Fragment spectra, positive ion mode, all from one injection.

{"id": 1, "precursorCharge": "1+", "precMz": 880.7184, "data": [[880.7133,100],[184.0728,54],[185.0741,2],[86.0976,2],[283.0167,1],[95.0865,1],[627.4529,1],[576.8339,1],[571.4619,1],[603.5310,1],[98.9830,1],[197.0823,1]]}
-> ether phosphatidylcholine; PC O-44:4; C52H98NO7P; [M+H]+. Retention 3189 s.
Peaks: 880.7133 precursor; 184.0728 C5H15NO4P+

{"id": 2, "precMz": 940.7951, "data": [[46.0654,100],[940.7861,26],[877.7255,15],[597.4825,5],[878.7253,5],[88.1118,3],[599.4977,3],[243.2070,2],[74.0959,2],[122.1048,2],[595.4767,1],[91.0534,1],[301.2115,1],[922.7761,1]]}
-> Not annotated. Retention 3261 s.

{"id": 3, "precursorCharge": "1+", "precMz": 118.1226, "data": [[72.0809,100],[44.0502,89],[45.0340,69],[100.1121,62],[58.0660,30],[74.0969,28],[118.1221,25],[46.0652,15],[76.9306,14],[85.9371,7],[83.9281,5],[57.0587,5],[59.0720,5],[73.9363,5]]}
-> [M+H]+, C6H15NO, CCN(CC)CCO, N,N-Diethylethanolamine [level 2]. Retention 3209 s.
Peaks: 118.1221 precursor; 100.1121 C6H14N+ loss of H2O; 74.0969 C4H12N+ loss of C2H4O; 72.0809 C4H10N+ loss of C2H6O; 46.0652 C2H8N+ loss of C4H8O; 45.0340 C2H5O+ loss of C4H11N; 44.0502 C2H6N+ loss of C4H10O

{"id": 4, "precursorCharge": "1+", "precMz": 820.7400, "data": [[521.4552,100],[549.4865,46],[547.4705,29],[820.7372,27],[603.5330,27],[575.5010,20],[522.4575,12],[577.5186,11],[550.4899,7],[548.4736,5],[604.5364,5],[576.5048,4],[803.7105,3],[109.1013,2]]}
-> [M+NH4]+ of TG 48:2, C51H94O6 (rule-based lipid annotation). Retention 3321 s.
Peaks: 820.7372 precursor; 603.5330 C39H71O4+; 577.5186 C37H69O4+; 575.5010 C37H67O4+; 549.4865 C35H65O4+; 547.4705 C35H63O4+; 521.4552 C33H61O4+

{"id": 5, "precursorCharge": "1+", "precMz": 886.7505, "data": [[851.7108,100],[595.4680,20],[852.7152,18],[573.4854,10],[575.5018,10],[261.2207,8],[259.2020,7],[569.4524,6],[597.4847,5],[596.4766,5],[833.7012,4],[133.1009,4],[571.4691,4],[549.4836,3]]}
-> Tentative composition C55H100NO7+. Retention 3239 s.
Peaks: 851.7108 C55H95O6+ loss of H2O + NH3; 833.7012 C55H93O5+ loss of 2 H2O + NH3; 597.4847 C39H65O4+; 575.5018 C37H67O4+; 573.4854 C37H65O4+; 569.4524 C37H61O4+; 261.2207 C18H29O+; 133.1009 C10H13+

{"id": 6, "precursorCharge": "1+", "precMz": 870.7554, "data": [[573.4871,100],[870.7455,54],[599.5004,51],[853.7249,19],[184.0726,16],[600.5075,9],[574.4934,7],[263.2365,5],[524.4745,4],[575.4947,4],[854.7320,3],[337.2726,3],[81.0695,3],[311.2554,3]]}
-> triacylglycerol; TG 52:5; C55H96O6; [M+NH4]+. Sum composition; the individual chains are not resolved. Retention 3195 s.
Peaks: 870.7455 precursor; 853.7249 C55H97O6+ loss of NH3; 599.5004 C39H67O4+; 573.4871 C37H65O4+; 263.2365 C18H31O+

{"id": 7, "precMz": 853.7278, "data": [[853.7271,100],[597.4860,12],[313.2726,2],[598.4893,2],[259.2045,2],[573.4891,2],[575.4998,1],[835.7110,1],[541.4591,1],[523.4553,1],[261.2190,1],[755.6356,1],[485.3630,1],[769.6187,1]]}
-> Unassigned. Retention 3351 s.

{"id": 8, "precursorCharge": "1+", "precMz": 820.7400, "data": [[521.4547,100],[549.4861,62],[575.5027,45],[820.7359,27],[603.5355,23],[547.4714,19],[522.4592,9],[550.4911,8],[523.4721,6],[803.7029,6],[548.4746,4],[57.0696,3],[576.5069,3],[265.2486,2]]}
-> Lipid: TG 48:2 (C51H94O6, [M+NH4]+). Only the total of carbons and double bonds is known. Retention 3288 s.
Peaks: 820.7359 precursor; 603.5355 C39H71O4+; 575.5027 C37H67O4+; 549.4861 C35H65O4+; 547.4714 C35H63O4+; 523.4721 C33H63O4+; 521.4547 C33H61O4+

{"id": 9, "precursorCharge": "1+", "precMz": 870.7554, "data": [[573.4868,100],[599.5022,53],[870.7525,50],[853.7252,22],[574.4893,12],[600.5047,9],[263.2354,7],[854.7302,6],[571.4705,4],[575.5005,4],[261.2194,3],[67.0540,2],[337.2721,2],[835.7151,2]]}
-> [M+NH4]+ of TG 52:5, C55H96O6 (rule-based lipid annotation). Retention 3228 s.
Peaks: 870.7525 precursor; 853.7252 C55H97O6+ loss of NH3; 599.5022 C39H67O4+; 573.4868 C37H65O4+; 571.4705 C37H63O4+; 263.2354 C18H31O+

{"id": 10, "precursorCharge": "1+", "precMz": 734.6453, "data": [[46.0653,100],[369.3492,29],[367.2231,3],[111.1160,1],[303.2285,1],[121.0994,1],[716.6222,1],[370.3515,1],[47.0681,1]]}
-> Not annotated. Retention 3420 s.

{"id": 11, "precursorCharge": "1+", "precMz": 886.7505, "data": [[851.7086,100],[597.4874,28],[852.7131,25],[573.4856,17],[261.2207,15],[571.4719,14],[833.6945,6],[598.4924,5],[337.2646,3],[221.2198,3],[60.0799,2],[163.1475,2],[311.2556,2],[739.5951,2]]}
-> C55H100NO7+; most likely C55H96O7 as [M+NH4]+. No structure assigned. Likely class: Glycerolipids. (p = 0.92). Retention 3203 s.
Peaks: 851.7086 C55H95O6+ loss of H2O + NH3; 597.4874 C39H65O4+; 573.4856 C37H65O4+; 571.4719 C37H63O4+; 261.2207 C18H29O+

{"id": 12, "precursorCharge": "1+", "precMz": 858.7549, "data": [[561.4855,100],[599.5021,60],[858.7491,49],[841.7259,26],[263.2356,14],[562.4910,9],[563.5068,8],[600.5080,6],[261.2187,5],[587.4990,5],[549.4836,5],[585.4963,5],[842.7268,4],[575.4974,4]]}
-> triacylglycerol; TG 51:4; C54H96O6; [M+NH4]+. Sum composition; the individual chains are not resolved. Retention 3393 s.
Peaks: 858.7491 precursor; 841.7259 C54H97O6+ loss of NH3; 599.5021 C39H67O4+; 561.4855 C36H65O4+; 263.2356 C18H31O+

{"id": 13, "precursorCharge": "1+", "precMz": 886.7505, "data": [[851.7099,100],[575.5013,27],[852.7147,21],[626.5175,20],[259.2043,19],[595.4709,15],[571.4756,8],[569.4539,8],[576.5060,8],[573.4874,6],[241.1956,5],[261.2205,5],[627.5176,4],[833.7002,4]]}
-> Tentative composition C55H100NO7+. Retention 3273 s.
Peaks: 851.7099 C55H95O6+ loss of H2O + NH3; 575.5013 C37H67O4+; 573.4874 C37H65O4+; 569.4539 C37H61O4+; 261.2205 C18H29O+; 259.2043 C18H27O+; 241.1956 C18H25+

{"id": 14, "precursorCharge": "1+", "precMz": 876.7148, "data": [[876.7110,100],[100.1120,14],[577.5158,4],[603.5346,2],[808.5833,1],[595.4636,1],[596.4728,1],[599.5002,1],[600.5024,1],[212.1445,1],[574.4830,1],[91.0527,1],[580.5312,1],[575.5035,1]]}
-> Not annotated. Retention 3201 s.

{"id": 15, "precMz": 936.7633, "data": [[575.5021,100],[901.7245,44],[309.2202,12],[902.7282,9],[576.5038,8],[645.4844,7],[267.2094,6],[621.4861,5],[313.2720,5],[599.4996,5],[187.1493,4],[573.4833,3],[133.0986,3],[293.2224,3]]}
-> Unknown. Retention 3383 s.

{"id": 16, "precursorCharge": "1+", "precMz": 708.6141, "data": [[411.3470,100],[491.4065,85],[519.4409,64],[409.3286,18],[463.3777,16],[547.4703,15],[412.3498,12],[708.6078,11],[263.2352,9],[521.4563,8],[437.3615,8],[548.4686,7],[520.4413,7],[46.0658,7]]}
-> triacylglycerol; TG 40:2; C43H78O6; [M+NH4]+. Only the total of carbons and double bonds is known. Retention 3222 s.
Peaks: 708.6078 precursor; 548.4686 C34H62NO4+ loss of C9H20O2; 547.4703 C35H63O4+ loss of C8H19NO2; 521.4563 C33H61O4+ loss of C10H21NO2; 519.4409 C33H59O4+ loss of C10H23NO2; 491.4065 C31H55O4+; 463.3777 C29H51O4+; 437.3615 C27H49O4+; 411.3470 C25H47O4+; 409.3286 C25H45O4+; 263.2352 C18H31O+; 46.0658 C2H8N+

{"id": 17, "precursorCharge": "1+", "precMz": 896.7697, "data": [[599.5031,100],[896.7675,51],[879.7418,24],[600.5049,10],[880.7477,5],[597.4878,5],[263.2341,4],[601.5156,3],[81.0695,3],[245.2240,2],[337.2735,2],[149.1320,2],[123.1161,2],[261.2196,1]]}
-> Level 3: TG 54:6 | C57H98O6 | [M+NH4]+. Retention 3408 s.
Peaks: 896.7675 precursor; 879.7418 C57H99O6+ loss of NH3; 599.5031 C39H67O4+; 597.4878 C39H65O4+

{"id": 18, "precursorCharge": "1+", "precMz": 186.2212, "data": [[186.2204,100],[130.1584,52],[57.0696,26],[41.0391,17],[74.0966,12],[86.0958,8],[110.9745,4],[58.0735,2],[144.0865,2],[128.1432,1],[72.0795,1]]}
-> Putatively Tributylamine (C12H27N, [M+H]+): C(CCC)N(CCCC)CCCC. Retention 3246 s.
Peaks: 186.2204 precursor; 130.1584 C8H20N+ loss of C4H8; 128.1432 C8H18N+ loss of C4H10; 86.0958 C5H12N+ loss of C7H16; 74.0966 C4H12N+ loss of C8H16; 57.0696 C4H9+ loss of C8H19N

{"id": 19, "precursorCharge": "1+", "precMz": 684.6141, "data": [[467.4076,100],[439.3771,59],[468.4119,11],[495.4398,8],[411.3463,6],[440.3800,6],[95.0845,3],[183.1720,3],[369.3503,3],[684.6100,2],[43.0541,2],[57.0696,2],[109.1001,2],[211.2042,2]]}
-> Lipid: TG 38:0 (C41H78O6, [M+NH4]+). Retention 3297 s.
Peaks: 684.6100 precursor; 495.4398 C31H59O4+ loss of C10H23NO2; 467.4076 C29H55O4+; 439.3771 C27H51O4+; 411.3463 C25H47O4+

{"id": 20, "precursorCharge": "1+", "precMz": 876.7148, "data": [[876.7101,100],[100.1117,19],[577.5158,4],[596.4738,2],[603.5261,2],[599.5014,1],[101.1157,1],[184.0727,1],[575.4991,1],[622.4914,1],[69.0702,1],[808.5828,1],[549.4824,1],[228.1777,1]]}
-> Not annotated. Retention 3197 s.

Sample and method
Organism or sample type: Homo sapiens
Instrument: 6545 Q-TOF LC/MS
Project: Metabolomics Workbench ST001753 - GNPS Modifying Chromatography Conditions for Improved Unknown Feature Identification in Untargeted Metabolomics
Tags: GNPS
